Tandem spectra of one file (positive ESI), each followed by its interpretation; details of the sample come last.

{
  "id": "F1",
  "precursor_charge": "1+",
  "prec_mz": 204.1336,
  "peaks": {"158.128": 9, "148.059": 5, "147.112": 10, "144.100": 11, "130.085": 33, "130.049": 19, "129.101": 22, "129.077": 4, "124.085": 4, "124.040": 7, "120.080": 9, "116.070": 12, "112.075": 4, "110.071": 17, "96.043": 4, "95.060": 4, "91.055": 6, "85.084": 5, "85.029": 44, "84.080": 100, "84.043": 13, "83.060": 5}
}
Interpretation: Ion C8H18N3O3+; neutral C8H17N3O3, RDBE 2; structure open. Observed at 0.2 min.
Peak formulas, by exact mass: m/z 158.128 C7H16N3O+ loss of CH2O2; m/z 147.112 C6H15N2O2+ loss of C2H3NO; m/z 130.085 C6H12NO2+ loss of C2H6N2O; m/z 130.049 C5H8NO3+ loss of C3H10N2; m/z 129.101 C6H13N2O+ loss of C2H5NO2; m/z 116.070 C5H10NO2+ loss of C3H8N2O; m/z 110.071 C5H8N3+ loss of C3H10O3; m/z 96.043 C5H6NO+; m/z 85.029 C4H5O2+; m/z 84.080 C5H10N+; m/z 83.060 C4H7N2+

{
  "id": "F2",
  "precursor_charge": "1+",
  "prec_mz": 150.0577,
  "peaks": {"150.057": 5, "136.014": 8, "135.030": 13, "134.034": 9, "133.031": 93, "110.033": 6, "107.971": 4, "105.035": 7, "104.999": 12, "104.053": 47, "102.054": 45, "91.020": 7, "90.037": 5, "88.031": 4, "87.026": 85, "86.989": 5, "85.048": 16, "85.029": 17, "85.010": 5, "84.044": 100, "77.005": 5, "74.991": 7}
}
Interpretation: Composition C5H12NO2S+; not identified further. Confidence 1.00. Observed at 0.3 min.
Peak formulas, by exact mass: m/z 150.057 C5H12NO2S+ (precursor); m/z 133.031 C5H9O2S+ loss of NH3; m/z 104.053 C4H10NS+ loss of CH2O2; m/z 102.054 C4H8NO2+ loss of CH4S; m/z 91.020 C3H7OS+ loss of C2H5NO; m/z 90.037 C3H8NS+ loss of C2H4O2; m/z 87.026 C4H7S+ loss of CH5NO2; m/z 86.989 C3H3OS+ loss of C2H9NO; m/z 85.029 C4H5O2+ loss of CH7NS; m/z 85.010 C4H5S+ loss of CH7NO2; m/z 84.044 C4H6NO+ loss of CH6OS; m/z 77.005 C2H5OS+ loss of C3H7NO

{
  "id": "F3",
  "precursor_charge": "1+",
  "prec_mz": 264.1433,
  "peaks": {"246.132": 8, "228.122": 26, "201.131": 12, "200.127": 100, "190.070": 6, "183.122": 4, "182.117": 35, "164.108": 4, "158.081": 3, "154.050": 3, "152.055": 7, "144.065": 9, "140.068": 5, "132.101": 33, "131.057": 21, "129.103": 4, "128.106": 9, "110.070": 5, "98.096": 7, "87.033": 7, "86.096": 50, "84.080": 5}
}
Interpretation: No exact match. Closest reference: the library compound, CC(C)(C)C(N)C(=O)OCC(=O)C(O)C(O)C(O)CO ([M+H]+ 294.1547), shifted by -30.0106 (-CH2O). That gives C11H21NO6 ([M+H]+). The scaffold is a hypothesis. Observed at 0.4 min.
Peak formulas, by exact mass: m/z 246.132 C11H20NO5+ loss of H2O; m/z 228.122 C11H18NO4+ loss of 2 H2O; m/z 200.127 C10H18NO3+ loss of CH2O2 + H2O; m/z 182.117 C10H16NO2+ loss of CH6O4; m/z 132.101 C6H14NO2+; m/z 128.106 C7H14NO+; m/z 98.096 C6H12N+; m/z 86.096 C5H12N+; m/z 84.080 C5H10N+

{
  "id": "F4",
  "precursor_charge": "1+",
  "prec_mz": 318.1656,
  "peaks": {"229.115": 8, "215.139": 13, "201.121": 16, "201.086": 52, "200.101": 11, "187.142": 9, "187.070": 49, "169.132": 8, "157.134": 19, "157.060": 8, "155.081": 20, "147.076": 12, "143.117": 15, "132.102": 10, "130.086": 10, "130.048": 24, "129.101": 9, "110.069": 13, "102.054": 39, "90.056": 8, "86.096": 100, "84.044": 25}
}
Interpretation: Ion C13H24N3O6+, likely [M+H]+ of C13H23N3O6; structure open. Confidence 0.97. Observed at 0.4 min.
Peak formulas, by exact mass: m/z 215.139 C10H19N2O3+; m/z 201.086 C8H13N2O4+; m/z 187.142 C9H19N2O2+; m/z 187.070 C7H11N2O4+; m/z 169.132 C9H17N2O+; m/z 157.134 C8H17N2O+; m/z 157.060 C6H9N2O3+; m/z 155.081 C7H11N2O2+; m/z 147.076 C5H11N2O3+; m/z 143.117 C7H15N2O+; m/z 132.102 C6H14NO2+; m/z 130.086 C6H12NO2+; m/z 130.048 C5H8NO3+; m/z 102.054 C4H8NO2+; m/z 86.096 C5H12N+; m/z 84.044 C4H6NO+

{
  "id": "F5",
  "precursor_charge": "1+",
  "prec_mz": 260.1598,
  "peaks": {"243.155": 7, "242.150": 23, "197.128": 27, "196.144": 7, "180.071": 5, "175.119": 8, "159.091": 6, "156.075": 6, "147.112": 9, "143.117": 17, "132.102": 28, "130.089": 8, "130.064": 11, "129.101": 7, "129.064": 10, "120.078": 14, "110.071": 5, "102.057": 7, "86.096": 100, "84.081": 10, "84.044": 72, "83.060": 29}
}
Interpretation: Ion C11H22N3O4+, likely [M+H]+ of C11H21N3O4; structure open. Likely class: Carboxylic acids and derivatives. Confidence 0.97. Observed at 0.6 min.
Peak formulas, by exact mass: m/z 242.150 C11H20N3O3+ loss of H2O; m/z 197.128 C10H17N2O2+ loss of CH5NO2; m/z 196.144 C10H18N3O+ loss of CH2O2 + H2O; m/z 159.091 C10H11N2+; m/z 156.075 C6H10N3O2+; m/z 147.112 C6H15N2O2+; m/z 143.117 C7H15N2O+; m/z 132.102 C6H14NO2+; m/z 130.064 C9H8N+; m/z 129.101 C6H13N2O+; m/z 110.071 C5H8N3+; m/z 86.096 C5H12N+; m/z 84.081 C5H10N+; m/z 84.044 C4H6NO+; m/z 83.060 C4H7N2+

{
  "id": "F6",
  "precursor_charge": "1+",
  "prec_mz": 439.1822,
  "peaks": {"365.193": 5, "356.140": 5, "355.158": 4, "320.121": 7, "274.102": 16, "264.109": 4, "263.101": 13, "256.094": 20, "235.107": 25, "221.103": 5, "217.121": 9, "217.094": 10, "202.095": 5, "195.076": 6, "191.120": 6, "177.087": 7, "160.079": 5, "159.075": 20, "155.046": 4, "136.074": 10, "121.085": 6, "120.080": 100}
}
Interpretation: Ion C19H27N4O8+, likely [M+H]+ of C19H26N4O8; structure open. Likely class: Polypeptides. Confidence 0.97. Observed at 0.8 min.
Peak formulas, by exact mass: m/z 274.102 C10H16N3O6+; m/z 263.101 C13H15N2O4+; m/z 235.107 C12H15N2O3+; m/z 221.103 C10H13N4O2+; m/z 217.121 C14H17O2+; m/z 195.076 C9H11N2O3+; m/z 177.087 C6H13N2O4+; m/z 136.074 C8H10NO+; m/z 120.080 C8H10N+
Chance of each structure for C19H26N4O8 [M+H]+: CC(O)C(NC(=O)CNC(=O)C(CC(=O)O)NC(=O)C(N)Cc1ccccc1)C(=O)O (in silico) 7%; CC(O)C(NC(=O)C(CC(=O)O)NC(=O)C(N)Cc1ccccc1)C(=O)NCC(=O)O (in silico) 3%; none of these 90%

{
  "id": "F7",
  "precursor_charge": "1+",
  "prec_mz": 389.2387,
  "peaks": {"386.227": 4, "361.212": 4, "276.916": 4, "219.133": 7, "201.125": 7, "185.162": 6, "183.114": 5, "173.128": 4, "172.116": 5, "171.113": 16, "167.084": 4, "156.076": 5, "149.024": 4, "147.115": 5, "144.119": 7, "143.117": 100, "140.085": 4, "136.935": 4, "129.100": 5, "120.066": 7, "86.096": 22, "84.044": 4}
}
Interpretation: Ion C17H33N4O6+, likely [M+H]+ of C17H32N4O6; structure open. Confidence 0.93. Observed at 2.1 min.
Peak formulas, by exact mass: m/z 219.133 C9H19N2O4+; m/z 173.128 C8H17N2O2+; m/z 171.113 C8H15N2O2+; m/z 167.084 C13H11+; m/z 156.076 C6H10N3O2+; m/z 143.117 C7H15N2O+; m/z 120.066 C4H10NO3+; m/z 86.096 C5H12N+; m/z 84.044 C4H6NO+

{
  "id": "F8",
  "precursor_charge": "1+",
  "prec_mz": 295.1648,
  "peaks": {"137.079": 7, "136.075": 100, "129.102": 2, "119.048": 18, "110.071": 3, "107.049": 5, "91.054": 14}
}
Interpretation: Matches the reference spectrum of H-Tyr-Leu-OH. Formula C15H22N2O4, ion [M+H]+, structure CC(C)CC(NC(=O)C(N)Cc1ccc(O)cc1)C(=O)O. Could also be H-Tyr-Ile-OH (CCC(C)C(NC(=O)C(N)Cc1ccc(O)cc1)C(=O)O). (Organic acids and derivatives > Carboxylic acids and derivatives). Observed at 2.3 min.
Peak formulas, by exact mass: m/z 136.075 C8H10NO+; m/z 119.048 C8H7O+; m/z 91.054 C7H7+

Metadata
Sample origin: Mus musculus
Acquired on: maXis
Preparation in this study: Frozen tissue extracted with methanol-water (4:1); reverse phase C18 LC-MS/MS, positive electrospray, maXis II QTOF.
Sex: female
Extract: methanol-water (4:1)
Treatment: gavage of labeled Tyr-CA
Latitude and longitude as deposited: 32.88 N, 117.23 W
Method: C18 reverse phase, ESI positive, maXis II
Material: small intestine
Medium: protein restricted
Dataset: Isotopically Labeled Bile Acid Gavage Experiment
Keywords: bile acids, stable isotope labeling
